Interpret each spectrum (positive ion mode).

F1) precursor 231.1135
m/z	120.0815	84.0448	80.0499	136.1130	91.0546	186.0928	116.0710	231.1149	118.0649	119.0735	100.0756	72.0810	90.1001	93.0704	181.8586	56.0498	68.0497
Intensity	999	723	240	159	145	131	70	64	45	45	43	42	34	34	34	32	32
annotation	C8H10N+	C4H6NO+	C5H6N+	-	C7H7+	-	C5H10NO2+	precursor	C8H8N+	-	C5H10NO+	C4H10N+	-	-	-	-	-
Call: The ion is C13H15N2O2+. Class: Carboxylic acids and derivatives. Confidence 0.99. It comes off at 2.6 min.

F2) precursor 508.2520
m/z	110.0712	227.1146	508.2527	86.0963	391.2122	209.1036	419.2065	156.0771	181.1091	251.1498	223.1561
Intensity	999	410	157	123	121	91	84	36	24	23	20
annotation	C5H8N3+	C11H17NO4+•	precursor	C5H12N+	C21H25N7O+•	C9H13N4O2+	-	-	-	-	-
Call: C22H34N7O7+; most likely C22H33N7O7 as [M+H]+. No structure assigned. Class: Polypeptides. Confidence 0.96. It comes off at 2.7 min.
Candidates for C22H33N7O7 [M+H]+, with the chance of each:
- 0.21 CCC(C)C(NC(=O)CNC(=O)C1CCC(=O)N1)C(=O)NC(Cc1cnc[nH]1)C(=O)NC(C)C(=O)O (in silico)
- 0.79 none of these

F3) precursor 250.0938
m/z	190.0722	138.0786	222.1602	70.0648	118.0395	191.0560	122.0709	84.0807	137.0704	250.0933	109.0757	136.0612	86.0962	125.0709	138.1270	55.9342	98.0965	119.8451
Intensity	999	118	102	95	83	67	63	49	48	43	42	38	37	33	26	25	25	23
annotation	C8H8N5O+ (C2H4O2 lost)	C7H10N2O+•	-	C4H8N+	C6H4N3+	C8H7N4O2+ (C2H5NO lost)	C6H8N3+	-	C7H9N2O+	precursor	C6H9N2+	-	-	-	-	-	-	-
Call: C10H12N5O3+; most likely C10H11N5O3 as [M+H]+. No structure assigned. Confidence 0.81. It comes off at 2.8 min.

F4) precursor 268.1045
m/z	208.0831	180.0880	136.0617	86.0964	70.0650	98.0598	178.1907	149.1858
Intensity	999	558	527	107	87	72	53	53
annotation	C8H10N5O2+ (C2H4O2 lost)	C7H10N5O+ (C3H4O3 lost)	C5H6N5+	-	C4H8N+	C5H8NO+	-	-
Call: C10H14N5O4+; most likely C10H13N5O4 as [M+H]+. No structure assigned. Confidence 0.90. It comes off at 2.8 min.
Candidates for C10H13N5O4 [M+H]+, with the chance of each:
- 0.07 methyl (2R,3R)-4-(6-aminopurin-9-yl)-2,3-dihydroxybutanoate, COC(=O)C(O)C(O)Cn1cnc2c(N)ncnc21
- 0.05 Adenosine, Nc1ncnc2c1ncn2C1OC(CO)C(O)C1O
- 0.03 CN1CC(C(=O)C(O)CO)=Nc2c1[nH]c(N)nc2=O (in silico)
- 0.85 none of these

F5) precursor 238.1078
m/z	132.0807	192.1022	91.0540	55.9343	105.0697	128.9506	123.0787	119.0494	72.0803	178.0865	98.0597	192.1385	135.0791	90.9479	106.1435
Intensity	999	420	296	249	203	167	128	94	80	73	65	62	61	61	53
annotation	C9H10N+	C11H14NO2+ (CH2O2 lost)	C7H7+	-	C8H9+	-	-	C8H7O+	C4H10N+	C10H12NO2+ (C2H4O2 lost)	C5H8NO+	-	-	-	-
Call: C12H16NO4+; most likely C12H15NO4 as [M+H]+. No structure assigned. Confidence 0.96. It comes off at 2.5 min.

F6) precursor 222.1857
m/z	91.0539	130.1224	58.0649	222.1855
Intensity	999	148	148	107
annotation	C7H7+	C7H16NO+ (C7H8 lost)	C3H8N+	precursor
Call: C14H24NO+; most likely C14H24NO as [M]+. No structure assigned. Class: Benzene and substituted derivatives. Confidence 0.88. It comes off at 2.7 min.
Candidates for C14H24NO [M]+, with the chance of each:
- 0.15 C[N+](C)(CCCCCO)Cc1ccccc1 (in silico)
- 0.85 none of these

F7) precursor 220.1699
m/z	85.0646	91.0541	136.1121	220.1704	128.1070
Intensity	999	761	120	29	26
annotation	C5H9O+	C7H7+	C9H14N+ (C5H8O lost)	precursor	-
Call: The ion is C14H22NO+. Class: Benzene and substituted derivatives. Confidence 0.99. It comes off at 2.8 min.
Candidates, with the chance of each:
- 0.14 CC(=O)CCC[N+](C)(C)Cc1ccccc1 as [M]+ (in silico)
- 0.12 5-[benzyl(ethyl)amino]pentan-2-one, CCN(CCCC(C)=O)Cc1ccccc1 as [M+H]+
- 0.74 none of these

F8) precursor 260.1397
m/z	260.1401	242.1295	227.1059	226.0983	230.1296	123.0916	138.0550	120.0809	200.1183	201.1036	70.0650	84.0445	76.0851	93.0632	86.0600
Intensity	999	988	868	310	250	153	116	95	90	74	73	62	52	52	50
annotation	precursor	C14H16N3O+ (H2O lost)	C13H13N3O+•	-	-	C7H11N2+	C7H8NO2+	C8H10N+	C12H14N3+ (C2H4O2 lost)	-	C4H8N+	C4H6NO+	-	-	C4H8NO+
Call: C14H18N3O2+; most likely C14H17N3O2 as [M+H]+. No structure assigned. Confidence 0.95. It comes off at 2.6 min.

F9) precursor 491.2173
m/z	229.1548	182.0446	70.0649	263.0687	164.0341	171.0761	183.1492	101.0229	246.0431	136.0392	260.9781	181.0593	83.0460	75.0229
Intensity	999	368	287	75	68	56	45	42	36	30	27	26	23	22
annotation	C11H21N2O3+	C8H8NO4+	C4H8N+	-	C8H6NO3+	C7H11N2O3+	C10H19N2O+	C4H5O3+	-	-	-	-	-	-
Call: The ion is C20H35N4O8S+. Class: Polypeptides. Confidence 1.00. It comes off at 2.6 min.

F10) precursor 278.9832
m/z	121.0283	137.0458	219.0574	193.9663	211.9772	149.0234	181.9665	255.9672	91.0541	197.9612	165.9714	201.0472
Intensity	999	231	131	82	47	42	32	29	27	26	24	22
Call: No confident match or formula. It comes off at 2.9 min.

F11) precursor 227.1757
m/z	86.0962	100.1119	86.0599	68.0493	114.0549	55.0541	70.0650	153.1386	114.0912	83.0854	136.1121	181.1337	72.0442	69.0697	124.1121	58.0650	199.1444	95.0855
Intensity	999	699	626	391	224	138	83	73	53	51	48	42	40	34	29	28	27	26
annotation	C5H12N+	C6H14N+	C4H8NO+	C4H6N+	C5H8NO2+	C4H7+	C4H8N+	C9H17N2+ (C3H6O2 lost)	C6H12NO+	C6H11+	C9H14N+ (C3H9NO2 lost)	C10H17N2O+ (C2H6O lost)	C3H6NO+	-	-	-	-	-
Call: The ion is C12H23N2O2+. Class: Carboxylic acids and derivatives. Confidence 1.00. It comes off at 2.8 min.

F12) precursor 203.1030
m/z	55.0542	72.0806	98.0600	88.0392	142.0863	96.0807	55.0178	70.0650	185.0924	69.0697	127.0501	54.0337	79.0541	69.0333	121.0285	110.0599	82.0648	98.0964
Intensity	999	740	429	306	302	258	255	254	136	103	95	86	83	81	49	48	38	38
annotation	C4H7+	C4H10N+	C5H8NO+	C3H6NO2+	C7H12NO2+ (CH3NO2 lost)	C6H10N+	C3H3O+	C4H8N+	C8H13N2O3+ (H2O lost)	C5H9+	C5H7N2O2+ (C3H8O2 lost)	C3H4N+	C6H7+	C4H5O+	C7H5O2+ (CH10N2O2 lost)	C6H8NO+ (C2H7NO3 lost)	-	-
Call: C8H15N2O4+; most likely C8H14N2O4 as [M+H]+. No structure assigned. Confidence 0.70. It comes off at 2.6 min.

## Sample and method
Species: Escherichia coli
Instrument: Orbitrap ID-X
Study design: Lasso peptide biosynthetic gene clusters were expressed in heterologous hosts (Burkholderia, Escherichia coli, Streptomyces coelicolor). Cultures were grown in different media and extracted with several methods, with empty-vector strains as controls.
Extract: butanol
Method: Orbitrap ID-X LC-MS/MS
Data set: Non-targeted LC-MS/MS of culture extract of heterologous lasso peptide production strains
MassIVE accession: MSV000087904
